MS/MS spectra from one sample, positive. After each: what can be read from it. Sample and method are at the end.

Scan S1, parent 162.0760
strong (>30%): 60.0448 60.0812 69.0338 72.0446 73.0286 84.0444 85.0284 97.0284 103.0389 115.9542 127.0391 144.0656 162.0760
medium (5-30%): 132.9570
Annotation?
The ion is C6H12NO4+. RT = 14 s.
Peaks:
  m/z 60.0448 C2H6NO+
  m/z 60.0812 C3H10N+
  m/z 69.0338 C4H5O+ (loss of C2H7NO3)
  m/z 72.0446 C3H6NO+ (loss of C3H6O3)
  m/z 73.0286 C3H5O2+ (loss of C3H7NO2)
  m/z 84.0444 C4H6NO+ (loss of C2H6O3)
  m/z 85.0284 C4H5O2+ (loss of C2H7NO2)
  m/z 97.0284 C5H5O2+ (loss of CH7NO2)
  m/z 103.0389 C4H7O3+ (loss of C2H5NO)
  m/z 127.0391 C6H7O3+ (loss of H2O + NH3)
  m/z 144.0656 C6H10NO3+ (loss of H2O)
  m/z 162.0760 C6H12NO4+ precursor

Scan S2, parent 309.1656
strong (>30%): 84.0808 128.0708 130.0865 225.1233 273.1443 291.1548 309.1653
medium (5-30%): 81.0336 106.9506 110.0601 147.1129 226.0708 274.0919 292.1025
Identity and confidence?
Formula C12H24N2O7, ion [M+H]+. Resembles fructosyl-lysine (NC(CCCCNCC(=O)C(O)C(O)C(O)CO)C(=O)O) but not peak for peak; possibly an isomer. Class: Organic acids and derivatives > Carboxylic acids and derivatives. RT = 14 s.
Peaks:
  m/z 81.0336 C5H5O+
  m/z 84.0808 C5H10N+
  m/z 110.0601 C6H8NO+
  m/z 128.0708 C6H10NO2+
  m/z 130.0865 C6H12NO2+
  m/z 147.1129 C6H15N2O2+
  m/z 225.1233 C11H17N2O3+ (loss of CH8O4)
  m/z 273.1443 C12H21N2O5+ (loss of 2 H2O)
  m/z 291.1548 C12H23N2O6+ (loss of H2O)
  m/z 309.1653 C12H25N2O7+ precursor

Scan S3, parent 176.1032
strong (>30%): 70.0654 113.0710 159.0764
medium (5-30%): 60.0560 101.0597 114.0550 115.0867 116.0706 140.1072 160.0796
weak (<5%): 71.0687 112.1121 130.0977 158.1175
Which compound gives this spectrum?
Putatively Citrulline (C6H13N3O3, [M+H]+): NC(=O)NCCCC(N)C(=O)O. (Carboxylic acids and derivatives). RT = 16 s.
Peaks:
  m/z 70.0654 C4H8N+
  m/z 113.0710 C5H9N2O+ (loss of CH5NO2)
  m/z 114.0550 C5H8NO2+ (loss of CH6N2O)
  m/z 115.0867 C5H11N2O+ (loss of CH3NO2)
  m/z 116.0706 C5H10NO2+ (piece *CCCC(N)C(=O)O)
  m/z 130.0977 C5H12N3O+ (loss of CH2O2)
  m/z 159.0764 C6H11N2O3+ (loss of NH3)

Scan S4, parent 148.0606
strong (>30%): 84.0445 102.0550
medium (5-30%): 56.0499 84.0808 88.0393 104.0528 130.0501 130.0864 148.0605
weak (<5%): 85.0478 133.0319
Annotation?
Level 3: C5H9NO4 | [M+H]+ | glutamic acid or isomer | O=C(O)C(N)CCC(=O)O. (Organic acids and derivatives > Carboxylic acids and derivatives). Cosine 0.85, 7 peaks. RT = 16 s.
Peaks:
  m/z 56.0499 C3H6N+ (loss of C2H4O4)
  m/z 84.0445 C4H6NO+ (loss of CH2O2 + H2O)
  m/z 102.0550 C4H8NO2+ (loss of CH2O2)
  m/z 130.0501 C5H8NO3+ (loss of H2O)
  m/z 148.0605 C5H10NO4+ precursor

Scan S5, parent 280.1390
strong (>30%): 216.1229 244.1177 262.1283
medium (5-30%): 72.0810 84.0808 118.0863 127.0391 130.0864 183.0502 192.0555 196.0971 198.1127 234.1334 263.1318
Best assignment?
C11H22NO7+; most likely C11H21NO7 as [M+H]+. No structure assigned. Likely class: Carboxylic acids and derivatives. RT = 17 s.
Possible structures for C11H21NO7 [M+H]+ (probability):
  N-(1-Deoxy-1-fructosyl)valine, CC(C)C(NCC1(O)OC(CO)C(O)C1O)C(=O)O: 0.15
  CC(C)C(NCC(=O)C(O)C(O)C(O)CO)C(=O)O: 0.08
  N-(1-deoxy-fructopyranos-1-yl)-valine betaine, CC(C)C(NCC1(O)OCC(O)C(O)C1O)C(=O)O: 0.07
  something else: 0.70
Peaks:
  m/z 72.0810 C4H10N+
  m/z 84.0808 C5H10N+
  m/z 118.0863 C5H12NO2+
  m/z 127.0391 C6H7O3+
  m/z 130.0864 C6H12NO2+
  m/z 183.0502 C5H11O7+ (loss of C6H11N)
  m/z 196.0971 C10H14NO3+ (loss of CH8O4)
  m/z 198.1127 C10H16NO3+ (loss of CH6O4)
  m/z 216.1229 C10H18NO4+ (loss of CH2O2 + H2O)
  m/z 234.1334 C10H20NO5+ (loss of CH2O2)
  m/z 244.1177 C11H18NO5+ (loss of 2 H2O)
  m/z 262.1283 C11H20NO6+ (loss of H2O)

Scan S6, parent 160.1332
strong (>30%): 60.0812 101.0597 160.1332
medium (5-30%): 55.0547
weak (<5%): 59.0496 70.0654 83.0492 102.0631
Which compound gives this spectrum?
The ion is C8H18NO2+. RT = 17 s.
Peaks:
  m/z 55.0547 C4H7+
  m/z 60.0812 C3H10N+
  m/z 70.0654 C4H8N+ (loss of C4H10O2)
  m/z 83.0492 C5H7O+ (loss of C3H11NO)
  m/z 101.0597 C5H9O2+ (loss of C3H9N)
  m/z 160.1332 C8H18NO2+ precursor

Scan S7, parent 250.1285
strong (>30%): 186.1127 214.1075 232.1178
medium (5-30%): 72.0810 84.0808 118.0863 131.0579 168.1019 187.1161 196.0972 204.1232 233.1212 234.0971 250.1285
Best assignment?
C10H20NO6+; most likely C10H19NO6 as [M+H]+. No structure assigned. Likely class: Carboxylic acids and derivatives. RT = 17 s.
Possible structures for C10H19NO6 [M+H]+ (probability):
  CC(C)C(NCC1(O)OCC(O)C1O)C(=O)O (in silico): 0.14
  CC(C)C(NCC(=O)C(O)C(O)CO)C(=O)O: 0.13
  O=C(O)CCCCNCC1(O)OCC(O)C1O: 0.04
  something else: 0.69
Peaks:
  m/z 72.0810 C4H10N+
  m/z 84.0808 C5H10N+
  m/z 118.0863 C5H12NO2+
  m/z 168.1019 C9H14NO2+ (loss of CH6O4)
  m/z 186.1127 C9H16NO3+ (loss of CH2O2 + H2O)
  m/z 196.0972 C10H14NO3+ (loss of 3 H2O)
  m/z 204.1232 C9H18NO4+ (loss of CH2O2)
  m/z 214.1075 C10H16NO4+ (loss of 2 H2O)
  m/z 232.1178 C10H18NO5+ (loss of H2O)
  m/z 234.0971 C9H16NO6+ (loss of CH4)
  m/z 250.1285 C10H20NO6+ precursor

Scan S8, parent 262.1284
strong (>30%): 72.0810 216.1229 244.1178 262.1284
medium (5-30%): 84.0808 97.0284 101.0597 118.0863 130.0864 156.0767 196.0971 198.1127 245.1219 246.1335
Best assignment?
The ion is C11H20NO6+. Likely class: Carboxylic acids and derivatives. RT = 18 s.
Peaks:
  m/z 72.0810 C4H10N+
  m/z 84.0808 C5H10N+
  m/z 97.0284 C5H5O2+
  m/z 101.0597 C5H9O2+
  m/z 118.0863 C5H12NO2+
  m/z 130.0864 C6H12NO2+
  m/z 196.0971 C10H14NO3+ (loss of CH6O3)
  m/z 198.1127 C10H16NO3+ (loss of CH2O2 + H2O)
  m/z 216.1229 C10H18NO4+ (loss of CH2O2)
  m/z 244.1178 C11H18NO5+ (loss of H2O)
  m/z 262.1284 C11H20NO6+ precursor

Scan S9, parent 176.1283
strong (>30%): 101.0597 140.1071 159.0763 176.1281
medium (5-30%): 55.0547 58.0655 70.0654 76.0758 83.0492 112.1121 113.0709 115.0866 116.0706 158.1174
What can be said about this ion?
C8H18NO3+; most likely C8H17NO3 as [M+H]+. No structure assigned. RT = 18 s.
Possible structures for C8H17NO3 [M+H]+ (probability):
  5-(2-hydroxypropylamino)pentanoic acid, CC(O)CNCCCCC(=O)O: 0.33
  5-(1-hydroxypropan-2-ylamino)pentanoic acid, CC(CO)NCCCCC(=O)O: 0.06
  something else: 0.61
Peaks:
  m/z 55.0547 C4H7+
  m/z 58.0655 C3H8N+
  m/z 70.0654 C4H8N+
  m/z 76.0758 C3H10NO+
  m/z 83.0492 C5H7O+ (loss of C3H11NO2)
  m/z 101.0597 C5H9O2+ (loss of C3H9NO)
  m/z 112.1121 C7H14N+ (loss of CH2O2 + H2O)
  m/z 116.0706 C5H10NO2+ (loss of C3H8O)
  m/z 140.1071 C8H14NO+ (loss of 2 H2O)
  m/z 158.1174 C8H16NO2+ (loss of H2O)
  m/z 176.1281 C8H18NO3+ precursor

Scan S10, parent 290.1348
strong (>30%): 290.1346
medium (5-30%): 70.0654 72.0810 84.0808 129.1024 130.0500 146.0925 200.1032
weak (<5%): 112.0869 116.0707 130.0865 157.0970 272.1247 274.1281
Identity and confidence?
C11H20N3O6+; most likely C11H19N3O6 as [M+H]+. No structure assigned. RT = 19 s.
Peaks:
  m/z 70.0654 C4H8N+
  m/z 72.0810 C4H10N+
  m/z 84.0808 C5H10N+
  m/z 112.0869 C5H10N3+
  m/z 116.0707 C5H10NO2+
  m/z 129.1024 C6H13N2O+
  m/z 130.0500 C5H8NO3+
  m/z 130.0865 C6H12NO2+
  m/z 146.0925 C5H12N3O2+
  m/z 157.0970 C7H13N2O2+
  m/z 200.1032 C8H14N3O3+ (loss of C3H6O3)
  m/z 272.1247 C11H18N3O5+ (loss of H2O)
  m/z 290.1346 C11H20N3O6+ precursor

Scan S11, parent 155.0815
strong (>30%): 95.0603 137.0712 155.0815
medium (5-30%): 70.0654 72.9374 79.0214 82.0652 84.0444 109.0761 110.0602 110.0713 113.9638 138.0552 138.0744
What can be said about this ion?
C7H11N2O2+; most likely C7H10N2O2 as [M+H]+. No structure assigned. RT = 19 s.
Possible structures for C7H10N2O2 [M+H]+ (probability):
  3-(1-methylimidazol-4-yl)propanoic acid, Cn1cnc(CCC(=O)O)c1: 0.13
  something else: 0.87
Peaks:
  m/z 70.0654 C4H8N+ (loss of C3H3NO2)
  m/z 82.0652 C5H8N+ (loss of C2H3NO2)
  m/z 84.0444 C4H6NO+ (loss of C3H5NO)
  m/z 95.0603 C5H7N2+ (loss of C2H4O2)
  m/z 109.0761 C6H9N2+ (loss of CH2O2)
  m/z 110.0602 C6H8NO+ (loss of CH3NO)
  m/z 137.0712 C7H9N2O+ (loss of H2O)
  m/z 138.0552 C7H8NO2+ (loss of NH3)
  m/z 155.0815 C7H11N2O2+ precursor

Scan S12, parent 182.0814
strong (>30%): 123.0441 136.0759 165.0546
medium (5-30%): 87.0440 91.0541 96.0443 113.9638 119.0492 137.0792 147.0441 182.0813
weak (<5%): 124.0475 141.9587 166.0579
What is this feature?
C9H11NO3, seen as [M+H]+. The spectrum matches Tyrosine, NC(Cc1ccc(O)cc1)C(=O)O (MSI level 2). (Organic acids and derivatives / Carboxylic acids and derivatives). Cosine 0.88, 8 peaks. RT = 19 s.
Peaks:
  m/z 91.0541 C7H7+ (loss of C2H5NO3)
  m/z 119.0492 C8H7O+ (loss of CH5NO2)
  m/z 123.0441 C7H7O2+ (loss of C2H5NO)
  m/z 136.0759 C8H10NO+ (loss of CH2O2)
  m/z 147.0441 C9H7O2+ (loss of H2O + NH3)
  m/z 165.0546 C9H9O3+ (loss of NH3)
  m/z 182.0813 C9H12NO3+ precursor

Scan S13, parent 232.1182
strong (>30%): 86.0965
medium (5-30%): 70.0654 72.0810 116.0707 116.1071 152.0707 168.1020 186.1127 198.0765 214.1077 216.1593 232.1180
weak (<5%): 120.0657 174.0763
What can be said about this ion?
The ion is C10H18NO5+. Likely class: Carboxylic acids and derivatives. RT = 19 s.
Peaks:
  m/z 70.0654 C4H8N+
  m/z 72.0810 C4H10N+
  m/z 86.0965 C5H12N+
  m/z 116.0707 C5H10NO2+
  m/z 116.1071 C6H14NO+
  m/z 120.0657 C4H10NO3+
  m/z 152.0707 C8H10NO2+ (loss of C2H8O3)
  m/z 168.1020 C9H14NO2+ (loss of CH2O2 + H2O)
  m/z 174.0763 C7H12NO4+ (loss of C3H6O)
  m/z 186.1127 C9H16NO3+ (loss of CH2O2)
  m/z 198.0765 C9H12NO4+ (loss of CH6O)
  m/z 214.1077 C10H16NO4+ (loss of H2O)
  m/z 232.1180 C10H18NO5+ precursor

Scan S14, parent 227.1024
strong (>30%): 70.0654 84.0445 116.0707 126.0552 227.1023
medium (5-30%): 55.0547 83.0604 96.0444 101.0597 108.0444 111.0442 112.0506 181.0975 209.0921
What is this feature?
No annotation. RT = 20 s

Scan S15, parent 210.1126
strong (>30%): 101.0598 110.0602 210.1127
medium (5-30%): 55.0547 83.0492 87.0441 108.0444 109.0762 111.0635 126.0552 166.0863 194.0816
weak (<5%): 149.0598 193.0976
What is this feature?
C11H16NO3+; most likely C11H15NO3 as [M+H]+. No structure assigned. RT = 20 s.
Peaks:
  m/z 55.0547 C4H7+
  m/z 83.0492 C5H7O+
  m/z 87.0441 C4H7O2+
  m/z 101.0598 C5H9O2+
  m/z 108.0444 C6H6NO+
  m/z 110.0602 C6H8NO+
  m/z 126.0552 C6H8NO2+ (loss of C5H8O)
  m/z 166.0863 C9H12NO2+ (loss of C2H4O)
  m/z 194.0816 C10H12NO3+ (loss of CH4)
  m/z 210.1127 C11H16NO3+ precursor

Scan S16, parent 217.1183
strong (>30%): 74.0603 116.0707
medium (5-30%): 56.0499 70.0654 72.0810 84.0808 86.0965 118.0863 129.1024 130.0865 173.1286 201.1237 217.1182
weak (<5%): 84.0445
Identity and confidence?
Tentative: H-thr-pro-oh (C9H16N2O4, [M+H]+), CC(O)C(N)C(=O)N1CCCC1C(=O)O, or a close isomer. Compound class: Carboxylic acids and derivatives. RT = 20 s.
Peaks:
  m/z 56.0499 C3H6N+
  m/z 70.0654 C4H8N+
  m/z 72.0810 C4H10N+
  m/z 74.0603 C3H8NO+
  m/z 84.0445 C4H6NO+
  m/z 84.0808 C5H10N+
  m/z 86.0965 C5H12N+
  m/z 116.0707 C5H10NO2+
  m/z 129.1024 C6H13N2O+ (loss of C3H4O3)
  m/z 130.0865 C6H12NO2+ (loss of C3H5NO2)
  m/z 217.1182 C9H17N2O4+ precursor

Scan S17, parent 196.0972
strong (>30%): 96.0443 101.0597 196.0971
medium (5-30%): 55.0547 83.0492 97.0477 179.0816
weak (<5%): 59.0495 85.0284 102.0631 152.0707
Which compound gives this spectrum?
The ion is C10H14NO3+. RT = 21 s.
Possible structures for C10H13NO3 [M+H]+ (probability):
  5-(4-oxo-1-pyridinyl)pentanoic acid, O=C(O)CCCCn1ccc(=O)cc1: 0.14
  O=C([O-])CCCC[n+]1cccc(O)c1 (in silico): 0.03
  something else: 0.83
Peaks:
  m/z 55.0547 C4H7+
  m/z 59.0495 C3H7O+
  m/z 83.0492 C5H7O+
  m/z 85.0284 C4H5O2+
  m/z 96.0443 C5H6NO+
  m/z 101.0597 C5H9O2+ (loss of C5H5NO)
  m/z 196.0971 C10H14NO3+ precursor

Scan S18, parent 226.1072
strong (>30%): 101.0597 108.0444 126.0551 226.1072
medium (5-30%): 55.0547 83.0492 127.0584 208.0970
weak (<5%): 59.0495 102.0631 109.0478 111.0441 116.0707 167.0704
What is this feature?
C11H16NO4+; most likely C11H15NO4 as [M+H]+. No structure assigned. RT = 22 s.
Peaks:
  m/z 55.0547 C4H7+
  m/z 59.0495 C3H7O+
  m/z 83.0492 C5H7O+
  m/z 101.0597 C5H9O2+
  m/z 108.0444 C6H6NO+
  m/z 126.0551 C6H8NO2+
  m/z 208.0970 C11H14NO3+ (loss of H2O)
  m/z 226.1072 C11H16NO4+ precursor

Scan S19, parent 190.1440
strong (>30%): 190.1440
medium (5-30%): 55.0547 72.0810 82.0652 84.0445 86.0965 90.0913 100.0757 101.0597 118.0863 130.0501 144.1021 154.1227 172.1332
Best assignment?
C9H20NO3+; most likely C9H19NO3 as [M+H]+. No structure assigned. RT = 23 s.
Possible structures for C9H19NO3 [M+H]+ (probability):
  CC(O)C(C)NCCCCC(=O)O (in silico): 0.08
  5-(4-hydroxybutylamino)pentanoic acid, O=C(O)CCCCNCCCCO: 0.07
  something else: 0.85
Peaks:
  m/z 55.0547 C4H7+
  m/z 72.0810 C4H10N+
  m/z 82.0652 C5H8N+
  m/z 84.0445 C4H6NO+
  m/z 86.0965 C5H12N+
  m/z 90.0913 C4H12NO+
  m/z 100.0757 C5H10NO+ (loss of C4H10O2)
  m/z 101.0597 C5H9O2+ (loss of C4H11NO)
  m/z 118.0863 C5H12NO2+ (loss of C4H8O)
  m/z 144.1021 C7H14NO2+ (loss of C2H6O)
  m/z 154.1227 C9H16NO+ (loss of 2 H2O)
  m/z 172.1332 C9H18NO2+ (loss of H2O)
  m/z 190.1440 C9H20NO3+ precursor

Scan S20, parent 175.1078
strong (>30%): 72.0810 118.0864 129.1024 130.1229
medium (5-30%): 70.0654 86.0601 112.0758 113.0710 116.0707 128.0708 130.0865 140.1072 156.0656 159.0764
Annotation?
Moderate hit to Gly-Val, CC(C)C(NC(=O)CN)C(=O)O; C7H14N2O3 as [M+H]+. The formula is firmer than the structure. (Organic acids and derivatives > Carboxylic acids and derivatives). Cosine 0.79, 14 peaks. RT = 23 s.
Peaks:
  m/z 70.0654 C4H8N+
  m/z 72.0810 C4H10N+
  m/z 113.0710 C5H9N2O+ (loss of C2H6O2)
  m/z 116.0707 C5H10NO2+ (loss of C2H5NO)
  m/z 118.0864 C5H12NO2+ (loss of C2H3NO)
  m/z 128.0708 C6H10NO2+ (loss of CH5NO)
  m/z 129.1024 C6H13N2O+ (loss of CH2O2)
  m/z 130.0865 C6H12NO2+ (loss of CH3NO)
  m/z 159.0764 C6H11N2O3+ (loss of CH4)

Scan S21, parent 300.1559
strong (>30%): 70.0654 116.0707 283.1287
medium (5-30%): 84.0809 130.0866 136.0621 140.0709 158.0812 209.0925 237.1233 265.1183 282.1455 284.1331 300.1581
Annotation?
C13H22N3O5+; most likely C13H21N3O5 as [M+H]+. No structure assigned. RT = 24 s.
Peaks:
  m/z 70.0654 C4H8N+
  m/z 84.0809 C5H10N+
  m/z 116.0707 C5H10NO2+
  m/z 130.0866 C6H12NO2+
  m/z 140.0709 C7H10NO2+
  m/z 158.0812 C7H12NO3+
  m/z 209.0925 C10H13N2O3+ (loss of C3H9NO2)
  m/z 237.1233 C12H17N2O3+ (loss of CH5NO2)
  m/z 265.1183 C13H17N2O4+ (loss of H2O + NH3)
  m/z 282.1455 C13H20N3O4+ (loss of H2O)
  m/z 283.1287 C13H19N2O5+ (loss of NH3)
  m/z 300.1581 C13H22N3O5+ precursor

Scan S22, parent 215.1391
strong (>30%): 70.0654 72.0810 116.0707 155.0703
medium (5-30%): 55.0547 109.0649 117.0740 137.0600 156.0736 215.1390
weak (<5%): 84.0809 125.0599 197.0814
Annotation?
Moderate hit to Valylproline, CC(C)C(N)C(=O)N1CCCC1C(=O)O; C10H18N2O3 as [M+H]+. The formula is firmer than the structure. Class: Carboxylic acids and derivatives. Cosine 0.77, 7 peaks. RT = 25 s.
Peaks:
  m/z 55.0547 C4H7+
  m/z 70.0654 C4H8N+
  m/z 72.0810 C4H10N+
  m/z 84.0809 C5H10N+
  m/z 116.0707 C5H10NO2+ (loss of C5H9NO)
  m/z 215.1390 C10H19N2O3+ precursor

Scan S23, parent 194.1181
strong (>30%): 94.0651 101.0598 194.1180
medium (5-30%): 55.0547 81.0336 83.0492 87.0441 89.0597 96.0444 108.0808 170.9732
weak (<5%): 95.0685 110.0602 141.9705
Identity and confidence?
The ion is C11H16NO2+. RT = 25 s.
Possible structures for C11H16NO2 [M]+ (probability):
  5-(4-methylpyridin-1-ium-1-yl)pentanoic acid, Cc1cc[n+](CCCCC(=O)O)cc1: 0.08
  5-(2-methylpyridin-1-ium-1-yl)pentanoic acid, Cc1cccc[n+]1CCCCC(=O)O: 0.07
  something else: 0.85
Peaks:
  m/z 55.0547 C4H7+
  m/z 81.0336 C5H5O+
  m/z 83.0492 C5H7O+
  m/z 87.0441 C4H7O2+
  m/z 94.0651 C6H8N+
  m/z 96.0444 C5H6NO+ (loss of C6H10O)
  m/z 101.0598 C5H9O2+ (loss of C6H7N)
  m/z 108.0808 C7H10N+ (loss of C4H6O2)
  m/z 110.0602 C6H8NO+ (loss of C5H8O)
  m/z 194.1180 C11H16NO2+ precursor

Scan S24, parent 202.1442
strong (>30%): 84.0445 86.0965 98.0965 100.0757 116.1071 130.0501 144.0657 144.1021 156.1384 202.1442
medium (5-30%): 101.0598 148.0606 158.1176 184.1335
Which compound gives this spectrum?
C10H20NO3+; most likely C10H19NO3 as [M+H]+. No structure assigned. Likely class: Carboxylic acids and derivatives. RT = 28 s.
Possible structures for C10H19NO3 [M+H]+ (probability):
  CCC(C)C(NCCC(C)=O)C(=O)O (in silico): 0.05
  CC(=O)CC(C)NC(C(=O)O)C(C)C: 0.05
  CC(=O)CCNC(CC(C)C)C(=O)O (in silico): 0.04
  something else: 0.86
Peaks:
  m/z 84.0445 C4H6NO+
  m/z 86.0965 C5H12N+
  m/z 98.0965 C6H12N+
  m/z 100.0757 C5H10NO+
  m/z 101.0598 C5H9O2+
  m/z 116.1071 C6H14NO+ (loss of C4H6O2)
  m/z 130.0501 C5H8NO3+ (loss of C5H12)
  m/z 144.0657 C6H10NO3+ (loss of C4H10)
  m/z 144.1021 C7H14NO2+ (loss of C3H6O)
  m/z 156.1384 C9H18NO+ (loss of CH2O2)
  m/z 158.1176 C8H16NO2+ (loss of C2H4O)
  m/z 184.1335 C10H18NO2+ (loss of H2O)
  m/z 202.1442 C10H20NO3+ precursor

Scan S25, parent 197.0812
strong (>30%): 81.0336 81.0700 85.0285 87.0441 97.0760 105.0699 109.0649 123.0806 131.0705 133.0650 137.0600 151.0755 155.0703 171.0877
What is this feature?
Best formula C10H12O4 as [M+H]+; not identified further. RT = 29 s.
Peaks:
  m/z 81.0336 C5H5O+
  m/z 81.0700 C6H9+
  m/z 85.0285 C4H5O2+
  m/z 87.0441 C4H7O2+
  m/z 105.0699 C8H9+ (loss of C2H4O4)
  m/z 109.0649 C7H9O+ (loss of C3H4O3)
  m/z 123.0806 C8H11O+ (loss of C2H2O3)
  m/z 131.0705 C6H11O3+ (loss of C4H2O)
  m/z 133.0650 C9H9O+ (loss of CH2O2 + H2O)
  m/z 137.0600 C8H9O2+ (loss of C2H4O2)
  m/z 151.0755 C9H11O2+ (loss of CH2O2)
  m/z 155.0703 C8H11O3+ (loss of C2H2O)

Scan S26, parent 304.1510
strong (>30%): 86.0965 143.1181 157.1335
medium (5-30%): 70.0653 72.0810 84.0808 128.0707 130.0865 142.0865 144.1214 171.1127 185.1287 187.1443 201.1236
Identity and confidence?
C12H22N3O6+; most likely C12H21N3O6 as [M+H]+. No structure assigned. RT = 30 s.
Possible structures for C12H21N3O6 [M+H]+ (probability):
  Gly-Ile-Asp, CCC(C)C(NC(=O)CN)C(=O)NC(CC(=O)O)C(=O)O: 0.10
  Gly-Leu-Asp, CC(C)CC(NC(=O)CN)C(=O)NC(CC(=O)O)C(=O)O: 0.06
  something else: 0.84
Peaks:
  m/z 70.0653 C4H8N+
  m/z 72.0810 C4H10N+
  m/z 84.0808 C5H10N+
  m/z 86.0965 C5H12N+
  m/z 128.0707 C6H10NO2+
  m/z 130.0865 C6H12NO2+
  m/z 142.0865 C7H12NO2+
  m/z 143.1181 C7H15N2O+
  m/z 157.1335 C8H17N2O+
  m/z 171.1127 C8H15N2O2+
  m/z 185.1287 C9H17N2O2+
  m/z 187.1443 C9H19N2O2+
  m/z 201.1236 C9H17N2O3+

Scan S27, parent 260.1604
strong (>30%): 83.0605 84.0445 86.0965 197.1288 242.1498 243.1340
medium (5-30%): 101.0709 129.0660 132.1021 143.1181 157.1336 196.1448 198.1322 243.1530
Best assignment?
C11H22N3O4+; most likely C11H21N3O4 as [M+H]+. No structure assigned. Likely class: Carboxylic acids and derivatives. RT = 32 s.
Possible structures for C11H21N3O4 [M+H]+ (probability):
  Gln-Ile, CCC(C)C(NC(=O)C(N)CCC(N)=O)C(=O)O: 0.10
  Gln-Leu, CC(C)CC(NC(=O)C(N)CCC(N)=O)C(=O)O: 0.06
  something else: 0.84
Peaks:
  m/z 83.0605 C4H7N2+
  m/z 84.0445 C4H6NO+
  m/z 86.0965 C5H12N+
  m/z 101.0709 C4H9N2O+
  m/z 129.0660 C5H9N2O2+
  m/z 132.1021 C6H14NO2+
  m/z 143.1181 C7H15N2O+
  m/z 157.1336 C8H17N2O+
  m/z 196.1448 C10H18N3O+ (loss of CH2O2 + H2O)
  m/z 197.1288 C10H17N2O2+ (loss of CH5NO2)
  m/z 242.1498 C11H20N3O3+ (loss of H2O)
  m/z 243.1340 C11H19N2O4+ (loss of NH3)

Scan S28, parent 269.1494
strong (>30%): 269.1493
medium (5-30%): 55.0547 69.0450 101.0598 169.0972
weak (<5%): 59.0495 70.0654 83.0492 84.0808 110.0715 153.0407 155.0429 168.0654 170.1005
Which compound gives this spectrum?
Ion formula probably C13H21N2O4+. This ion alone may not settle the call. RT = 32 s.
Peaks:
  m/z 55.0547 C4H7+
  m/z 59.0495 C3H7O+
  m/z 69.0450 C3H5N2+
  m/z 70.0654 C4H8N+
  m/z 83.0492 C5H7O+
  m/z 84.0808 C5H10N+
  m/z 101.0598 C5H9O2+
  m/z 168.0654 C8H10NO3+
  m/z 169.0972 C8H13N2O2+
  m/z 269.1493 C13H21N2O4+ precursor

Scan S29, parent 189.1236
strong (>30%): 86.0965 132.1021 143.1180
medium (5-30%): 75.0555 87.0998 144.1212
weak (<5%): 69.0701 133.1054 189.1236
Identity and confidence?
C8H17N2O3+; most likely C8H16N2O3 as [M+H]+. No structure assigned. Likely class: Carboxylic acids and derivatives. RT = 33 s.
Possible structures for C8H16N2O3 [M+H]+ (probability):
  Gly-Ile, CCC(C)C(NC(=O)CN)C(=O)O: 0.15
  Gly-Leu, CC(C)CC(NC(=O)CN)C(=O)O: 0.12
  something else: 0.73
Peaks:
  m/z 75.0555 C2H7N2O+
  m/z 86.0965 C5H12N+
  m/z 132.1021 C6H14NO2+ (loss of C2H3NO)
  m/z 143.1180 C7H15N2O+ (loss of CH2O2)
  m/z 189.1236 C8H17N2O3+ precursor

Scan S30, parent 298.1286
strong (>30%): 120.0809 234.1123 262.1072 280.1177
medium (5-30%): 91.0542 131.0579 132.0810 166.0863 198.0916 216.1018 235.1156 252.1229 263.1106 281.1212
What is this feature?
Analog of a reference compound (O=CC(NC(Cc1ccccc1)C(=O)O)C(O)C(O)C(O)CO); mass difference -30.0106, -CH2O. (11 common, 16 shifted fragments) Formula C14H19NO6, [M+H]+. The link is tentative. RT = 33 s.
Peaks:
  m/z 91.0542 C7H7+
  m/z 120.0809 C8H10N+
  m/z 132.0810 C9H10N+
  m/z 166.0863 C9H12NO2+
  m/z 198.0916 C13H12NO+
  m/z 216.1018 C13H14NO2+ (loss of CH6O4)
  m/z 234.1123 C13H16NO3+ (loss of CH2O2 + H2O)
  m/z 252.1229 C13H18NO4+ (loss of CH2O2)
  m/z 262.1072 C14H16NO4+ (loss of 2 H2O)
  m/z 280.1177 C14H18NO5+ (loss of H2O)
